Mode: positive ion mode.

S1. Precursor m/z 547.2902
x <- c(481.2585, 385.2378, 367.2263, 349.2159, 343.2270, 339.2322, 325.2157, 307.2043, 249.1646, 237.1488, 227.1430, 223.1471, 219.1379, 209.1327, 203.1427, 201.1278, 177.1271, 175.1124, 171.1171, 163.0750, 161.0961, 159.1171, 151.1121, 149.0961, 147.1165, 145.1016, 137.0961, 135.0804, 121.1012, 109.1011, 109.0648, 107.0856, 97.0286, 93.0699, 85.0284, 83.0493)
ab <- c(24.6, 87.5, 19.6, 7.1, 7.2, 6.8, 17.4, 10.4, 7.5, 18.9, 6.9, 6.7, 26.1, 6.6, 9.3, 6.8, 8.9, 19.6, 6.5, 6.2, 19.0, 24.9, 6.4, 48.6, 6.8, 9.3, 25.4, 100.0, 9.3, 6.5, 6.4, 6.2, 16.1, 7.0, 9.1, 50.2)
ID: Composition C30H43O9+; not identified further. Class: Steroids and steroid derivatives. Retention time: 2.9 min.
Fragment ions: 481.2585: C29H37O6+ loss of CH6O3 | 385.2378: C24H33O4+ | 367.2263: C24H31O3+ | 349.2159: C24H29O2+ | 343.2270: C22H31O3+ | 339.2322: C23H31O2+ | 325.2157: C22H29O2+ | 307.2043: C22H27O+ | 249.1646: C19H21+ | 237.1488: C14H21O3+ | 227.1430: C16H19O+ | 223.1471: C17H19+ | 219.1379: C14H19O2+ | 209.1327: C16H17+ | 203.1427: C14H19O+ | 201.1278: C14H17O+ | 177.1271: C12H17O+ | 175.1124: C12H15O+ | 171.1171: C13H15+ | 163.0750: C10H11O2+ | 161.0961: C11H13O+ | 159.1171: C12H15+ | 151.1121: C10H15O+ | 149.0961: C10H13O+ | 147.1165: C11H15+ | 145.1016: C11H13+ | 137.0961: C9H13O+ | 135.0804: C9H11O+ | 121.1012: C9H13+ | 109.1011: C8H13+ | 109.0648: C7H9O+ | 107.0856: C8H11+ | 97.0286: C5H5O2+ | 93.0699: C7H9+ | 85.0284: C4H5O2+ | 83.0493: C5H7O+

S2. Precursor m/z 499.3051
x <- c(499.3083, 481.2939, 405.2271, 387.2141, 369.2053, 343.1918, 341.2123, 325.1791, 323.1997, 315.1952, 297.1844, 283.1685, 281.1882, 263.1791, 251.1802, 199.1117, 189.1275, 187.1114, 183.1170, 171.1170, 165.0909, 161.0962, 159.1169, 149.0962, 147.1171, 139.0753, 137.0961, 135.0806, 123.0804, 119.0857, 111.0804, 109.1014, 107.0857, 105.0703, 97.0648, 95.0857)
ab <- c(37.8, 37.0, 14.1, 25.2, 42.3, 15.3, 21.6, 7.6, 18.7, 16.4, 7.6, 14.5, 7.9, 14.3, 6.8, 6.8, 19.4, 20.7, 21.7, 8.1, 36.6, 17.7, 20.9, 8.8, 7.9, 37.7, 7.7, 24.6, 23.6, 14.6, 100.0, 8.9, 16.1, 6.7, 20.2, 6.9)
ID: Composition C30H43O6+; not identified further. Class: Steroids and steroid derivatives. Retention time: 3.0 min.
Fragment ions: 499.3083: C30H43O6+ (precursor) | 481.2939: C30H41O5+ loss of H2O | 405.2271: C23H33O6+ loss of C7H10 | 369.2053: C23H29O4+ | 343.1918: C21H27O4+ | 341.2123: C22H29O3+ | 325.1791: C21H25O3+ | 323.1997: C22H27O2+ | 315.1952: C20H27O3+ | 297.1844: C20H25O2+ | 283.1685: C19H23O2+ | 263.1791: C20H23+ | 251.1802: C19H23+ | 199.1117: C14H15O+ | 189.1275: C13H17O+ | 187.1114: C13H15O+ | 183.1170: C14H15+ | 171.1170: C13H15+ | 165.0909: C10H13O2+ | 161.0962: C11H13O+ | 159.1169: C12H15+ | 149.0962: C10H13O+ | 147.1171: C11H15+ | 139.0753: C8H11O2+ | 137.0961: C9H13O+ | 135.0806: C9H11O+ | 123.0804: C8H11O+ | 119.0857: C9H11+ | 111.0804: C7H11O+ | 109.1014: C8H13+ | 107.0857: C8H11+ | 105.0703: C8H9+ | 97.0648: C6H9O+ | 95.0857: C7H11+

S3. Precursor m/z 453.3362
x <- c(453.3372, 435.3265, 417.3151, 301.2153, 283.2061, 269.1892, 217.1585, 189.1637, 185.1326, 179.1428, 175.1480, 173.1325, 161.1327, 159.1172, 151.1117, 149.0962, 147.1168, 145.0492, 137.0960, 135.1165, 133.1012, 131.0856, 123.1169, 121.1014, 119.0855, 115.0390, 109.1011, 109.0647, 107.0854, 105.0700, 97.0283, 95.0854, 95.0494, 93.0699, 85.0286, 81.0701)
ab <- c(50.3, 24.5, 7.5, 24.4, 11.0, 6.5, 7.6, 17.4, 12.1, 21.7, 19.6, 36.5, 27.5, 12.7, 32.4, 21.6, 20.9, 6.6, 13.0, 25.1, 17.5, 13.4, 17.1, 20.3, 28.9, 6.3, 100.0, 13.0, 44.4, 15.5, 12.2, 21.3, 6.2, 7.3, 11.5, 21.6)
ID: Composition C30H45O3+; not identified further. Retention time: 3.0 min.
Fragment ions: 453.3372: C30H45O3+ (precursor) | 435.3265: C30H43O2+ loss of H2O | 417.3151: C30H41O+ loss of 2 H2O | 301.2153: C20H29O2+ | 283.2061: C20H27O+ | 269.1892: C19H25O+ | 217.1585: C15H21O+ | 189.1637: C14H21+ | 185.1326: C14H17+ | 179.1428: C12H19O+ | 175.1480: C13H19+ | 173.1325: C13H17+ | 161.1327: C12H17+ | 159.1172: C12H15+ | 151.1117: C10H15O+ | 149.0962: C10H13O+ | 147.1168: C11H15+ | 137.0960: C9H13O+ | 135.1165: C10H15+ | 133.1012: C10H13+ | 131.0856: C10H11+ | 123.1169: C9H15+ | 121.1014: C9H13+ | 119.0855: C9H11+ | 115.0390: C5H7O3+ | 109.1011: C8H13+ | 109.0647: C7H9O+ | 107.0854: C8H11+ | 105.0700: C8H9+ | 97.0283: C5H5O2+ | 95.0854: C7H11+ | 95.0494: C6H7O+ | 93.0699: C7H9+ | 85.0286: C4H5O2+ | 81.0701: C6H9+

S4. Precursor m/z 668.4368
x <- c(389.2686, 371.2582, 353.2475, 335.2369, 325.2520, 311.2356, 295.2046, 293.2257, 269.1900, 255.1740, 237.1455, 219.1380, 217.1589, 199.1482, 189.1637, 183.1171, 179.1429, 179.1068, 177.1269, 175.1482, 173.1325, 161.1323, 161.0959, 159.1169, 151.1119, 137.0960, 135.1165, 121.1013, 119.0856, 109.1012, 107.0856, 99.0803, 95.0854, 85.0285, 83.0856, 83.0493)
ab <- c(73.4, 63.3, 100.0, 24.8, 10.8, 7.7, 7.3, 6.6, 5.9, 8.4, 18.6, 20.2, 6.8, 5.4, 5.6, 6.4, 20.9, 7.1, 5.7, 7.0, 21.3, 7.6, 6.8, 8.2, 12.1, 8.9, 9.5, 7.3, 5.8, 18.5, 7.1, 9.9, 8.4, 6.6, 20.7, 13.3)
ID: Ion C36H62NO10+, likely [M+NH4]+ of C36H58O10; structure open. Class: Steroids and steroid derivatives. Retention time: 3.0 min.
Fragment ions: 389.2686: C24H37O4+ | 371.2582: C24H35O3+ | 353.2475: C24H33O2+ | 335.2369: C24H31O+ | 325.2520: C23H33O+ | 311.2356: C22H31O+ | 295.2046: C21H27O+ | 293.2257: C22H29+ | 269.1900: C19H25O+ | 255.1740: C18H23O+ | 219.1380: C14H19O2+ | 217.1589: C15H21O+ | 199.1482: C15H19+ | 189.1637: C14H21+ | 183.1171: C14H15+ | 179.1429: C12H19O+ | 179.1068: C11H15O2+ | 177.1269: C12H17O+ | 175.1482: C13H19+ | 173.1325: C13H17+ | 161.1323: C12H17+ | 161.0959: C11H13O+ | 159.1169: C12H15+ | 151.1119: C10H15O+ | 137.0960: C9H13O+ | 135.1165: C10H15+ | 121.1013: C9H13+ | 119.0856: C9H11+ | 109.1012: C8H13+ | 107.0856: C8H11+ | 99.0803: C6H11O+ | 95.0854: C7H11+ | 85.0285: C4H5O2+ | 83.0856: C6H11+ | 83.0493: C5H7O+

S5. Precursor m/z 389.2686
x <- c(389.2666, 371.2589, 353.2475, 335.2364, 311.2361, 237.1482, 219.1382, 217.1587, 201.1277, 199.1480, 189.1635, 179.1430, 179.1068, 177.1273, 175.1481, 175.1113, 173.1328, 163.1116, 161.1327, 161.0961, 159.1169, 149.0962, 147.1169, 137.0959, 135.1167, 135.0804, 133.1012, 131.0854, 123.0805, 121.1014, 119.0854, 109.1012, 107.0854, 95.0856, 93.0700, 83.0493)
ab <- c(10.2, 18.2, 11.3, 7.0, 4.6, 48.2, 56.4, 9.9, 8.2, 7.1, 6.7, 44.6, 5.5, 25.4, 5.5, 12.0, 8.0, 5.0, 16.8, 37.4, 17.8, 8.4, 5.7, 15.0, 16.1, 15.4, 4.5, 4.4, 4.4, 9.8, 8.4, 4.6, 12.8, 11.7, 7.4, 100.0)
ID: Composition C24H37O4+; not identified further. May be an in-source fragment of S4. Retention time: 3.0 min.
Fragment ions: 389.2666: C24H37O4+ (precursor) | 371.2589: C24H35O3+ loss of H2O | 353.2475: C24H33O2+ loss of 2 H2O | 335.2364: C24H31O+ loss of 3 H2O | 311.2361: C22H31O+ loss of C2H6O3 | 237.1482: C14H21O3+ | 219.1382: C14H19O2+ | 217.1587: C15H21O+ | 201.1277: C14H17O+ | 199.1480: C15H19+ | 189.1635: C14H21+ | 179.1430: C12H19O+ | 179.1068: C11H15O2+ | 177.1273: C12H17O+ | 175.1481: C13H19+ | 175.1113: C12H15O+ | 173.1328: C13H17+ | 163.1116: C11H15O+ | 161.1327: C12H17+ | 161.0961: C11H13O+ | 159.1169: C12H15+ | 149.0962: C10H13O+ | 147.1169: C11H15+ | 137.0959: C9H13O+ | 135.1167: C10H15+ | 135.0804: C9H11O+ | 133.1012: C10H13+ | 131.0854: C10H11+ | 123.0805: C8H11O+ | 121.1014: C9H13+ | 119.0854: C9H11+ | 109.1012: C8H13+ | 107.0854: C8H11+ | 95.0856: C7H11+ | 93.0700: C7H9+ | 83.0493: C5H7O+

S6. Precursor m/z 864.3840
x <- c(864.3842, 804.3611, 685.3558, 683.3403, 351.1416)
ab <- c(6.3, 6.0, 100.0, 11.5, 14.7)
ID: Not annotated. Retention time: 3.0 min.

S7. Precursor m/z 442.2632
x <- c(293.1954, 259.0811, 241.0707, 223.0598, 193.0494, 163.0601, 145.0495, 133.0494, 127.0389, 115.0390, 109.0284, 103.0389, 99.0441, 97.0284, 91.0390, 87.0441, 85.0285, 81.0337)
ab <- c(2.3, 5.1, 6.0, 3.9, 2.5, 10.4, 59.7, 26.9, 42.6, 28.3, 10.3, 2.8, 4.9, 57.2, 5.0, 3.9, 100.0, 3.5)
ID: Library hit: 2-octoxy-6-[[(2S,3R,4S,5R)-3,4,5-trihydroxyoxan-2-yl]oxymethyl]oxane-3,4,5-triol; C19H36O10; [M+NH4]+; CCCCCCCCOC1OC(COC2OCC(O)C(O)C2O)C(O)C(O)C1O. No standard was run, so an isomer is possible. Belongs to Fatty Acyls. Retention time: 3.0 min.
Fragment ions: 293.1954: C14H29O6+ | 241.0707: C11H13O6+ | 223.0598: C11H11O5+ | 193.0494: C10H9O4+ | 163.0601: C6H11O5+ | 145.0495: C6H9O4+ | 133.0494: C5H9O4+ | 127.0389: C6H7O3+ | 115.0390: C5H7O3+ | 109.0284: C6H5O2+ | 103.0389: C4H7O3+ | 99.0441: C5H7O2+ | 97.0284: C5H5O2+ | 91.0390: C3H7O3+ | 87.0441: C4H7O2+ | 85.0285: C4H5O2+

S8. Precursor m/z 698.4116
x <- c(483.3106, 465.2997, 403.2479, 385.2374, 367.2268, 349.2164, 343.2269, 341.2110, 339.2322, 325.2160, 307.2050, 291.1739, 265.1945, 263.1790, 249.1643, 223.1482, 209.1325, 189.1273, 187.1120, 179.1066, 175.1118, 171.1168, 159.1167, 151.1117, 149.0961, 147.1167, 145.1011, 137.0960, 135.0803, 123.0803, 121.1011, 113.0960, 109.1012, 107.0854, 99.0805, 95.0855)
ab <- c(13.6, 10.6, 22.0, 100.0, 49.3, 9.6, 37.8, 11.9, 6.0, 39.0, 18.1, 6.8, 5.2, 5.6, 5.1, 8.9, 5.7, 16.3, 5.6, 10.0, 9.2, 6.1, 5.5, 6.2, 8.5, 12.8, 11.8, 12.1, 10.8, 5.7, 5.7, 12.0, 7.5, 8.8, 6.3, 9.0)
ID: Ion C36H60NO12+, likely [M+NH4]+ of C36H56O12; structure open. Class: Steroids and steroid derivatives. Retention time: 3.1 min.
Candidates for C36H56O12 [M+NH4]+, with the chance of each: CC(C)(O)C=CC(O)C(C)(O)C1C(O)CC2(C)C3CC=C4C(CC(OC5OC(CO)C(O)C(O)C5O)C(=O)C4(C)C)C3(C)C(=O)CC12C (in silico): 11% | CC1(C)C(=O)C(OC2OC(CO)C(O)C(O)C2O)CC2C1=CCC1C2(C)C(=O)CC2(C)C(C3(C)OC(C(C)(C)O)CC3O)C(O)CC12C: 6% | CC(=CC1CC(C)(O)C2C(CC3(C)C4C(O)C=C5C(CC(OC6OC(CO)C(O)C(O)C6O)C(O)C5(C)C)C4(C)C(=O)CC23C)O1)CO: 4% | other: 79%
Fragment ions: 403.2479: C24H35O5+ | 385.2374: C24H33O4+ | 367.2268: C24H31O3+ | 349.2164: C24H29O2+ | 343.2269: C22H31O3+ | 341.2110: C22H29O3+ | 339.2322: C23H31O2+ | 325.2160: C22H29O2+ | 307.2050: C22H27O+ | 291.1739: C21H23O+ | 265.1945: C20H25+ | 263.1790: C20H23+ | 249.1643: C19H21+ | 223.1482: C17H19+ | 209.1325: C16H17+ | 189.1273: C13H17O+ | 187.1120: C13H15O+ | 179.1066: C11H15O2+ | 175.1118: C12H15O+ | 171.1168: C13H15+ | 159.1167: C12H15+ | 151.1117: C10H15O+ | 149.0961: C10H13O+ | 147.1167: C11H15+ | 145.1011: C11H13+ | 137.0960: C9H13O+ | 135.0803: C9H11O+ | 123.0803: C8H11O+ | 121.1011: C9H13+ | 113.0960: C7H13O+ | 109.1012: C8H13+ | 107.0854: C8H11+ | 99.0805: C6H11O+ | 95.0855: C7H11+

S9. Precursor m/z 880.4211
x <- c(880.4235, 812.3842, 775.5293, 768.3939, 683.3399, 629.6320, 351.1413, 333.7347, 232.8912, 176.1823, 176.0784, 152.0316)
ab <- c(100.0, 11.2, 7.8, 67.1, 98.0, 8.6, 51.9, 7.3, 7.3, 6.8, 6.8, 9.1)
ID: Unassigned. Retention time: 3.1 min.

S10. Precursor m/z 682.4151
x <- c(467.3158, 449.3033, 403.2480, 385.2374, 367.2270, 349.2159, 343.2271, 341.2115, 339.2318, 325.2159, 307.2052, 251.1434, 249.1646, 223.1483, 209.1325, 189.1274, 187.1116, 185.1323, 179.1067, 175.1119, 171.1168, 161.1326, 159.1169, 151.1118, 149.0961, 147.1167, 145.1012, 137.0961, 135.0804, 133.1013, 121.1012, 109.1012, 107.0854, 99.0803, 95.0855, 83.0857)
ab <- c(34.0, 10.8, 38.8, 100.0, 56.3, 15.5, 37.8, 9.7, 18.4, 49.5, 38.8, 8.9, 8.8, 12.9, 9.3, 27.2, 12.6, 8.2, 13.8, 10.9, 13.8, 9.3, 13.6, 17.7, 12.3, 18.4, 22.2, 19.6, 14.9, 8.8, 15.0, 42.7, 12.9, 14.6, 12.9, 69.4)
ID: Ion C36H60NO11+, likely [M+NH4]+ of C36H56O11; structure open. Class: Steroids and steroid derivatives. Retention time: 3.2 min.
Fragment ions: 403.2480: C24H35O5+ | 385.2374: C24H33O4+ | 367.2270: C24H31O3+ | 349.2159: C24H29O2+ | 343.2271: C22H31O3+ | 341.2115: C22H29O3+ | 339.2318: C23H31O2+ | 325.2159: C22H29O2+ | 307.2052: C22H27O+ | 251.1434: C18H19O+ | 249.1646: C19H21+ | 223.1483: C17H19+ | 209.1325: C16H17+ | 189.1274: C13H17O+ | 187.1116: C13H15O+ | 185.1323: C14H17+ | 179.1067: C11H15O2+ | 175.1119: C12H15O+ | 171.1168: C13H15+ | 161.1326: C12H17+ | 159.1169: C12H15+ | 151.1118: C10H15O+ | 149.0961: C10H13O+ | 147.1167: C11H15+ | 145.1012: C11H13+ | 137.0961: C9H13O+ | 135.0804: C9H11O+ | 133.1013: C10H13+ | 121.1012: C9H13+ | 109.1012: C8H13+ | 107.0854: C8H11+ | 99.0803: C6H11O+ | 95.0855: C7H11+ | 83.0857: C6H11+

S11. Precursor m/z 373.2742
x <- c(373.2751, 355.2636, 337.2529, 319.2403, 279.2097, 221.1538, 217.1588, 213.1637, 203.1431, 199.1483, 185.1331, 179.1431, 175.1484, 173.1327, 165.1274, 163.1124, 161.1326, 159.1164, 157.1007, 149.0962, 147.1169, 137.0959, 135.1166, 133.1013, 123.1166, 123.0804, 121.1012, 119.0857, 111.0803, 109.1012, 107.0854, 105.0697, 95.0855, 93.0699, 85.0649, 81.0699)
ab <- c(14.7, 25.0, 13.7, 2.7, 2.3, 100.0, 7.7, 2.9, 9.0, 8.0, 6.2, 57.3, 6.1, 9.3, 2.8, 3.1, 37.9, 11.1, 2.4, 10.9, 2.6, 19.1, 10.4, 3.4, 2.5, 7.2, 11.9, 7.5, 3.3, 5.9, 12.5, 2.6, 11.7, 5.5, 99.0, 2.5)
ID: Composition C24H37O3+; not identified further. Class: Steroids and steroid derivatives. Retention time: 3.2 min.
Fragment ions: 373.2751: C24H37O3+ (precursor) | 355.2636: C24H35O2+ loss of H2O | 337.2529: C24H33O+ loss of 2 H2O | 221.1538: C14H21O2+ | 217.1588: C15H21O+ | 203.1431: C14H19O+ | 199.1483: C15H19+ | 185.1331: C14H17+ | 179.1431: C12H19O+ | 175.1484: C13H19+ | 173.1327: C13H17+ | 161.1326: C12H17+ | 159.1164: C12H15+ | 149.0962: C10H13O+ | 137.0959: C9H13O+ | 135.1166: C10H15+ | 123.0804: C8H11O+ | 121.1012: C9H13+ | 119.0857: C9H11+ | 109.1012: C8H13+ | 107.0854: C8H11+ | 95.0855: C7H11+ | 93.0699: C7H9+ | 85.0649: C5H9O+

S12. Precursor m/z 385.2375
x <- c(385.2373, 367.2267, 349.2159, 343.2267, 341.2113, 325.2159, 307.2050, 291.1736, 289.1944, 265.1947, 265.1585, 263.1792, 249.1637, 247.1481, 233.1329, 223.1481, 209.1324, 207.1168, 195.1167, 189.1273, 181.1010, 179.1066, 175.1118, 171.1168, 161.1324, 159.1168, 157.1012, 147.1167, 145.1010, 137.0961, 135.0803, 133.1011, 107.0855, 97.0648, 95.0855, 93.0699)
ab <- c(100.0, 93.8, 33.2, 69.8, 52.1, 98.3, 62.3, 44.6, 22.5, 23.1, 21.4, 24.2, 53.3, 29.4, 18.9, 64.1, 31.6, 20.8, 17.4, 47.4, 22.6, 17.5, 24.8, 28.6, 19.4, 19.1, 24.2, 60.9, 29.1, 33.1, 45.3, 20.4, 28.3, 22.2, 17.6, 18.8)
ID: Composition C24H33O4+; not identified further. Class: Steroids and steroid derivatives. May be an in-source fragment. Possibly an in-source product of S10. Retention time: 3.2 min.
Fragment ions: 385.2373: C24H33O4+ (precursor) | 367.2267: C24H31O3+ loss of H2O | 349.2159: C24H29O2+ loss of 2 H2O | 343.2267: C22H31O3+ loss of C2H2O | 341.2113: C22H29O3+ loss of C2H4O | 325.2159: C22H29O2+ loss of C2H4O2 | 307.2050: C22H27O+ loss of C2H6O3 | 291.1736: C21H23O+ loss of C3H10O3 | 289.1944: C22H25+ loss of C2H8O4 | 265.1947: C20H25+ | 265.1585: C19H21O+ | 263.1792: C20H23+ | 249.1637: C19H21+ | 223.1481: C17H19+ | 209.1324: C16H17+ | 207.1168: C16H15+ | 195.1167: C15H15+ | 189.1273: C13H17O+ | 181.1010: C14H13+ | 179.1066: C11H15O2+ | 175.1118: C12H15O+ | 171.1168: C13H15+ | 161.1324: C12H17+ | 159.1168: C12H15+ | 157.1012: C12H13+ | 147.1167: C11H15+ | 145.1010: C11H13+ | 137.0961: C9H13O+ | 135.0803: C9H11O+ | 133.1011: C10H13+ | 107.0855: C8H11+ | 97.0648: C6H9O+ | 95.0855: C7H11+ | 93.0699: C7H9+

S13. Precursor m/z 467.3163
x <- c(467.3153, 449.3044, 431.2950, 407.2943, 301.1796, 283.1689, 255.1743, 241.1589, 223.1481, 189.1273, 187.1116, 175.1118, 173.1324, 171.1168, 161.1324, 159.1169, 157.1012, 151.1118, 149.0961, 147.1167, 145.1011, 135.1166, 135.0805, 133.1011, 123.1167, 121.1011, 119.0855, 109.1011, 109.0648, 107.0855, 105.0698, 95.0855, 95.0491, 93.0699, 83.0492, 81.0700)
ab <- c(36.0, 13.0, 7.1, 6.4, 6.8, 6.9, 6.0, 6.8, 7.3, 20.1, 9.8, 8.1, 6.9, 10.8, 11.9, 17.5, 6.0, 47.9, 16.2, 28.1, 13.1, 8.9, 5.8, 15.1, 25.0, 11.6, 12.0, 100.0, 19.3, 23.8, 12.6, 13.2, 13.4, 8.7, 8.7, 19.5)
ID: Composition C30H43O4+; not identified further. May be an in-source fragment. Possibly an in-source product of S10. Retention time: 3.2 min.
Fragment ions: 467.3153: C30H43O4+ (precursor) | 449.3044: C30H41O3+ loss of H2O | 431.2950: C30H39O2+ loss of 2 H2O | 407.2943: C28H39O2+ loss of C2H4O2 | 301.1796: C19H25O3+ | 283.1689: C19H23O2+ | 255.1743: C18H23O+ | 241.1589: C17H21O+ | 223.1481: C17H19+ | 189.1273: C13H17O+ | 187.1116: C13H15O+ | 175.1118: C12H15O+ | 173.1324: C13H17+ | 171.1168: C13H15+ | 161.1324: C12H17+ | 159.1169: C12H15+ | 157.1012: C12H13+ | 151.1118: C10H15O+ | 149.0961: C10H13O+ | 147.1167: C11H15+ | 145.1011: C11H13+ | 135.1166: C10H15+ | 135.0805: C9H11O+ | 133.1011: C10H13+ | 123.1167: C9H15+ | 121.1011: C9H13+ | 119.0855: C9H11+ | 109.1011: C8H13+ | 109.0648: C7H9O+ | 107.0855: C8H11+ | 105.0698: C8H9+ | 95.0855: C7H11+ | 95.0491: C6H7O+ | 93.0699: C7H9+ | 83.0492: C5H7O+ | 81.0700: C6H9+

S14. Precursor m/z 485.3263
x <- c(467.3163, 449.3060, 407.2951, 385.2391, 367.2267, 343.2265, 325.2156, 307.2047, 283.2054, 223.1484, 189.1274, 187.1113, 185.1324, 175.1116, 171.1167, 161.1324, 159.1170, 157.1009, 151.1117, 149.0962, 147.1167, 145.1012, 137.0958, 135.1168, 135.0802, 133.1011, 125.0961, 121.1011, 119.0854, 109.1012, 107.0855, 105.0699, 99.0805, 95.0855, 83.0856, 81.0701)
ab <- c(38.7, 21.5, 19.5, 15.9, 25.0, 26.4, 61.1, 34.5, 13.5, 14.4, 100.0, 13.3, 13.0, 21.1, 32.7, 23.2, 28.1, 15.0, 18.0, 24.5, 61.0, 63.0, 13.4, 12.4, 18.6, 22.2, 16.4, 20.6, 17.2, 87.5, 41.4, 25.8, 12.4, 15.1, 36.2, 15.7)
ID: Composition C30H45O5+; not identified further. Class: Steroids and steroid derivatives. Retention time: 3.2 min.
Fragment ions: 467.3163: C30H43O4+ loss of H2O | 449.3060: C30H41O3+ loss of 2 H2O | 407.2951: C28H39O2+ loss of C2H6O3 | 385.2391: C24H33O4+ | 367.2267: C24H31O3+ | 343.2265: C22H31O3+ | 325.2156: C22H29O2+ | 307.2047: C22H27O+ | 283.2054: C20H27O+ | 223.1484: C17H19+ | 189.1274: C13H17O+ | 187.1113: C13H15O+ | 185.1324: C14H17+ | 175.1116: C12H15O+ | 171.1167: C13H15+ | 161.1324: C12H17+ | 159.1170: C12H15+ | 157.1009: C12H13+ | 151.1117: C10H15O+ | 149.0962: C10H13O+ | 147.1167: C11H15+ | 145.1012: C11H13+ | 137.0958: C9H13O+ | 135.1168: C10H15+ | 135.0802: C9H11O+ | 133.1011: C10H13+ | 125.0961: C8H13O+ | 121.1011: C9H13+ | 119.0854: C9H11+ | 109.1012: C8H13+ | 107.0855: C8H11+ | 105.0699: C8H9+ | 99.0805: C6H11O+ | 95.0855: C7H11+ | 83.0856: C6H11+ | 81.0701: C6H9+

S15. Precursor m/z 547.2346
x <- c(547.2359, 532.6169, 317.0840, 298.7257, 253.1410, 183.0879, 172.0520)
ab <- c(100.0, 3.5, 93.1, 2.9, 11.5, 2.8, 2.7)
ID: No confident match or formula. Retention time: 3.3 min.

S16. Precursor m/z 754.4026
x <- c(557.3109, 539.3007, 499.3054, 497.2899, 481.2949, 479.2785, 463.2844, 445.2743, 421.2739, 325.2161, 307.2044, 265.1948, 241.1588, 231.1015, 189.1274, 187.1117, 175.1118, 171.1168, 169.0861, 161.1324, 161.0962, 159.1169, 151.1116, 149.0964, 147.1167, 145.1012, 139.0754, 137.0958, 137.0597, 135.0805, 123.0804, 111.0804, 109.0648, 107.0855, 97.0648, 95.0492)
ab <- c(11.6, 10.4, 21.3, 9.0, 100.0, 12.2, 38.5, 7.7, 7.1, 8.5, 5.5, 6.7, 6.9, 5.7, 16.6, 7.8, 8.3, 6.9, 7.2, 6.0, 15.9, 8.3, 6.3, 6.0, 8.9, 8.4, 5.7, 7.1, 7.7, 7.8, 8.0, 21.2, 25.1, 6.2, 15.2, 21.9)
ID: Ion C38H60NO14+, likely [M+NH4]+ of C38H56O14; structure open. Class: Steroids and steroid derivatives. Retention time: 3.3 min.
Fragment ions: 557.3109: C32H45O8+ | 499.3054: C30H43O6+ | 497.2899: C30H41O6+ | 481.2949: C30H41O5+ | 421.2739: C28H37O3+ | 325.2161: C22H29O2+ | 307.2044: C22H27O+ | 265.1948: C20H25+ | 241.1588: C17H21O+ | 231.1015: C14H15O3+ | 189.1274: C13H17O+ | 187.1117: C13H15O+ | 175.1118: C12H15O+ | 171.1168: C13H15+ | 169.0861: C9H13O3+ | 161.1324: C12H17+ | 161.0962: C11H13O+ | 159.1169: C12H15+ | 151.1116: C10H15O+ | 149.0964: C10H13O+ | 147.1167: C11H15+ | 145.1012: C11H13+ | 139.0754: C8H11O2+ | 137.0958: C9H13O+ | 137.0597: C8H9O2+ | 135.0805: C9H11O+ | 123.0804: C8H11O+ | 111.0804: C7H11O+ | 109.0648: C7H9O+ | 107.0855: C8H11+ | 97.0648: C6H9O+ | 95.0492: C6H7O+

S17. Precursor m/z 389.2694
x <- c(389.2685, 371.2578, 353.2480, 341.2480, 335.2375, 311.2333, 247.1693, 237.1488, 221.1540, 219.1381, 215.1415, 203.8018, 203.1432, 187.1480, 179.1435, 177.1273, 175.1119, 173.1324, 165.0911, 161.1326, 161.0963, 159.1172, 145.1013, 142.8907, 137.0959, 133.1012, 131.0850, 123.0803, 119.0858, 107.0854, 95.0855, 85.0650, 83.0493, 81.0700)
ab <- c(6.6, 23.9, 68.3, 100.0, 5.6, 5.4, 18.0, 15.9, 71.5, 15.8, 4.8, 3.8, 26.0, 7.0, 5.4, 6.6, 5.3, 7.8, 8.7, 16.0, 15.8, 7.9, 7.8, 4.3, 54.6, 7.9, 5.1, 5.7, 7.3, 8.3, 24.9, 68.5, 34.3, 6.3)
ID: Composition C24H37O4+; not identified further. Retention time: 3.4 min.
Fragment ions: 389.2685: C24H37O4+ (precursor) | 371.2578: C24H35O3+ loss of H2O | 353.2480: C24H33O2+ loss of 2 H2O | 341.2480: C23H33O2+ loss of CH4O2 | 335.2375: C24H31O+ loss of 3 H2O | 247.1693: C16H23O2+ | 237.1488: C14H21O3+ | 221.1540: C14H21O2+ | 219.1381: C14H19O2+ | 203.1432: C14H19O+ | 187.1480: C14H19+ | 179.1435: C12H19O+ | 177.1273: C12H17O+ | 175.1119: C12H15O+ | 173.1324: C13H17+ | 165.0911: C10H13O2+ | 161.1326: C12H17+ | 161.0963: C11H13O+ | 159.1172: C12H15+ | 145.1013: C11H13+ | 137.0959: C9H13O+ | 133.1012: C10H13+ | 131.0850: C10H11+ | 123.0803: C8H11O+ | 119.0858: C9H11+ | 107.0854: C8H11+ | 95.0855: C7H11+ | 85.0650: C5H9O+ | 83.0493: C5H7O+ | 81.0700: C6H9+

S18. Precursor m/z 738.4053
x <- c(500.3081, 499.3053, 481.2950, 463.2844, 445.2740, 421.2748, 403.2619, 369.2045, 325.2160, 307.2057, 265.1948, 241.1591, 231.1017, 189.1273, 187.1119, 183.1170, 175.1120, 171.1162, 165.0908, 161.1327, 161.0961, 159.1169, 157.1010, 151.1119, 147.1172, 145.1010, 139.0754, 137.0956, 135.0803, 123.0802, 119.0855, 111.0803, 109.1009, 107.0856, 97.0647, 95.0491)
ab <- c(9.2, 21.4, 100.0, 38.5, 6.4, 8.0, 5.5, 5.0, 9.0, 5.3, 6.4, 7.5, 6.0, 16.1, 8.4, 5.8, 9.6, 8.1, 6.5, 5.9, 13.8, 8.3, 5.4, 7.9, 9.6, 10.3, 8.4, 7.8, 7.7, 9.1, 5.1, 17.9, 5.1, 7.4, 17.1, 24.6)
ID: Tentative: Cucurbitacin B 2-O-beta-D-glucoside (C38H56O13, [M+NH4]+), CC(=O)OC(C)(C)C=CC(=O)C(C)(O)C1C(O)CC2(C)C3CC=C4C(CC(OC5OC(CO)C(O)C(O)C5O)C(=O)C4(C)C)C3(C)C(=O)CC12C, or a close isomer. Retention time: 3.4 min.
Fragment ions: 481.2950: C30H41O5+ | 421.2748: C28H37O3+ | 403.2619: C28H35O2+ | 325.2160: C22H29O2+ | 307.2057: C22H27O+ | 265.1948: C20H25+ | 241.1591: C17H21O+ | 231.1017: C14H15O3+ | 189.1273: C13H17O+ | 187.1119: C13H15O+ | 175.1120: C12H15O+ | 171.1162: C13H15+ | 165.0908: C10H13O2+ | 161.1327: C12H17+ | 161.0961: C11H13O+ | 159.1169: C12H15+ | 157.1010: C12H13+ | 151.1119: C10H15O+ | 147.1172: C11H15+ | 145.1010: C11H13+ | 139.0754: C8H11O2+ | 137.0956: C9H13O+ | 135.0803: C9H11O+ | 123.0802: C8H11O+ | 119.0855: C9H11+ | 111.0803: C7H11O+ | 109.1009: C8H13+ | 107.0856: C8H11+ | 97.0647: C6H9O+ | 95.0491: C6H7O+

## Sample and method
Species: Cucumis melo and Bacillus subtilis
MS platform: Q Exactive
Study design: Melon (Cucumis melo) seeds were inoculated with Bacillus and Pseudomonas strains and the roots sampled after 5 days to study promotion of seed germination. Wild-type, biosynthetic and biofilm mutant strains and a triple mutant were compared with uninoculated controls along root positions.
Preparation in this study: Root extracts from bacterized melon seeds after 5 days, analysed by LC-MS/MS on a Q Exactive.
This injection: time: 5 days; strain: FZB42; setting: root position: inicio; material: seed root
Study: Bacterized roots 3
Keywords: bacterial interactions
MassIVE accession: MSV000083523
